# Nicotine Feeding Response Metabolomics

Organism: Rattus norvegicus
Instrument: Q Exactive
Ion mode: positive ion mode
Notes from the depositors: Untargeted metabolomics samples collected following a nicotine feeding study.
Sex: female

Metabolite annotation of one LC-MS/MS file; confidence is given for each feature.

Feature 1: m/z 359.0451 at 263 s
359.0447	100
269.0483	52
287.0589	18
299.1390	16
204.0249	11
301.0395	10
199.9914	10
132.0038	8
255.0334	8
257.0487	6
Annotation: No annotation.

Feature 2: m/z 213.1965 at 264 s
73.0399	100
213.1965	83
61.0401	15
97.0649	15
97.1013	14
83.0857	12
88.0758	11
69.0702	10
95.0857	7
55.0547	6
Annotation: Best ion formula, uncertain: C12H25N2O+.
Chance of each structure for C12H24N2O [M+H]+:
  CCCCCCCCC=CCNC(N)=O (in silico), p=0.17
  other, p=0.83
Peak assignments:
  55.0547 C4H7+
  69.0702 C5H9+
  73.0399 C2H5N2O+
  83.0857 C6H11+
  88.0758 C4H10NO+
  95.0857 C7H11+
  97.0649 C6H9O+
  97.1013 C7H13+
  213.1965 C12H25N2O+ (precursor)

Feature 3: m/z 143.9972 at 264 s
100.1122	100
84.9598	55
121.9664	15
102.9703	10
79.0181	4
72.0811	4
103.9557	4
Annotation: Not annotated.

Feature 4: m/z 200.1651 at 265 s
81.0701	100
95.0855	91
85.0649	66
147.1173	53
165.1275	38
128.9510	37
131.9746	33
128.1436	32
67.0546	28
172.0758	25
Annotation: Composition C11H22NO2+; not identified further.
Peak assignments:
  67.0546 C5H7+
  81.0701 C6H9+
  85.0649 C5H9O+
  95.0855 C7H11+
  147.1173 C11H15+ loss of 2 H2O + NH3
  165.1275 C11H17O+ loss of H2O + NH3

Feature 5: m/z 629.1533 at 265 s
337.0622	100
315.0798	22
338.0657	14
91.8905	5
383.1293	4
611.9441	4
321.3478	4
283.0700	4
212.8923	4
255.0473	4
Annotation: No confident match or formula.

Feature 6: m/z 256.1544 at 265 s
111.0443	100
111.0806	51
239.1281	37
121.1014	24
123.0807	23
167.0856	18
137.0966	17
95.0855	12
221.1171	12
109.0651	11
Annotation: C13H22NO4+; most likely C13H18O4 as [M+NH4]+. No structure assigned.
Peak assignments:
  95.0855 C7H11+
  109.0651 C7H9O+
  111.0443 C6H7O2+
  111.0806 C7H11O+
  121.1014 C9H13+
  123.0807 C8H11O+
  137.0966 C9H13O+
  167.0856 C13H11+ loss of H11NO4
  221.1171 C13H17O3+ loss of H2O + NH3
  239.1281 C13H19O4+ loss of NH3

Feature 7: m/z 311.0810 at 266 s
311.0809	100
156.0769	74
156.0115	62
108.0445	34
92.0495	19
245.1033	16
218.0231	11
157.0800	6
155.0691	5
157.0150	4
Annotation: Sulfadimethoxine, C12H14N4O4S, [M+H]+, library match (level 2). SMILES COc1cc(NS(=O)(=O)c2ccc(N)cc2)nc(OC)n1 Alternative with the same formula: Sulfadoxine (COc1ncnc(NS(=O)(=O)c2ccc(N)cc2)c1OC). Belongs to Benzenoids > Benzene and substituted derivatives.
Peak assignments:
  92.0495 C6H6N+
  108.0445 C6H6NO+
  156.0115 C6H6NO2S+
  156.0769 C6H10N3O2+
  218.0231 C6H8N3O4S+ loss of C6H7N
  245.1033 C12H13N4O2+ loss of H2O2S
  311.0809 C12H15N4O4S+ (precursor)

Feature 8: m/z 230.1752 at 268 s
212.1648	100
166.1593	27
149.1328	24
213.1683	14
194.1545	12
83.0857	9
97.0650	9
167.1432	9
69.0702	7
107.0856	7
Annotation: C12H24NO3+; most likely C12H23NO3 as [M+H]+. No structure assigned. Likely class: Fatty Acyls.
Chance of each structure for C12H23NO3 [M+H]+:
  12-amino-12-oxododecanoic acid, NC(=O)CCCCCCCCCCC(=O)O (in silico), p=0.21
  other, p=0.79
Peak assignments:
  69.0702 C5H9+
  83.0857 C6H11+
  97.0650 C6H9O+
  107.0856 C8H11+
  149.1328 C11H17+ loss of CH7NO3
  166.1593 C11H20N+ loss of CH2O2 + H2O
  167.1432 C11H19O+ loss of CH5NO2
  194.1545 C12H20NO+ loss of 2 H2O
  212.1648 C12H22NO2+ loss of H2O

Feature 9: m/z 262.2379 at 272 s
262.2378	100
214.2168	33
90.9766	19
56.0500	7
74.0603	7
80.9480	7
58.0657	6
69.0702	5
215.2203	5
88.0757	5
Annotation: Composition C14H32NO3+; not identified further. Likely class: Organonitrogen compounds.
Chance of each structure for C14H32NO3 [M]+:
  CCCCCCCCCC[N+](O)(CCO)CCO (in silico), p=0.15
  other, p=0.85
Peak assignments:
  56.0500 C3H6N+
  58.0657 C3H8N+
  69.0702 C5H9+
  74.0603 C3H8NO+
  88.0757 C4H10NO+
  214.2168 C13H28NO+ loss of CH4O2
  262.2378 C14H32NO3+ (precursor)

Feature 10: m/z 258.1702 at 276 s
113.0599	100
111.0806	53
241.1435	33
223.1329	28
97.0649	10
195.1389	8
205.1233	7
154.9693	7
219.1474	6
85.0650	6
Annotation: Composition C13H24NO4+; not identified further.
Peak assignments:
  85.0650 C5H9O+
  97.0649 C6H9O+
  111.0806 C7H11O+
  113.0599 C6H9O2+
  195.1389 C12H19O2+ loss of CH5NO2
  205.1233 C13H17O2+ loss of 2 H2O + NH3
  223.1329 C13H19O3+ loss of H2O + NH3
  241.1435 C13H21O4+ loss of NH3

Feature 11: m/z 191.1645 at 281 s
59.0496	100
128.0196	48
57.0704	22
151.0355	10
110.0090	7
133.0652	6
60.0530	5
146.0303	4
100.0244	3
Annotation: C10H23O3+; most likely C10H22O3 as [M+H]+. No structure assigned. Likely class: Organooxygen compounds.
Chance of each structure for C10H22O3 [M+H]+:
  1-(1-butoxypropan-2-yloxy)propan-2-ol, CCCCOCC(C)OCC(C)O, p=0.27
  2-(2-butoxypropoxy)propan-1-ol, CCCCOC(C)COC(C)CO, p=0.05
  3-(3-butoxypropoxy)propan-1-ol, CCCCOCCCOCCCO (in silico), p=0.03
  1-(2-butoxypropoxy)propan-2-ol, CCCCOC(C)COCC(C)O, p=0.03
  other, p=0.62
Peak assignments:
  57.0704 C4H9+
  59.0496 C3H7O+

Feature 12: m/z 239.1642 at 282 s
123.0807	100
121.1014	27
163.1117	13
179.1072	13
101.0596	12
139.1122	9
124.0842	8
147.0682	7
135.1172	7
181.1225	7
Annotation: C14H23O3+; most likely C14H22O3 as [M+H]+. No structure assigned.
Peak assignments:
  101.0596 C5H9O2+
  121.1014 C9H13+
  123.0807 C8H11O+
  135.1172 C10H15+
  139.1122 C9H15O+
  163.1117 C11H15O+ loss of C3H8O2
  179.1072 C11H15O2+ loss of C3H8O
  181.1225 C11H17O2+ loss of C3H6O
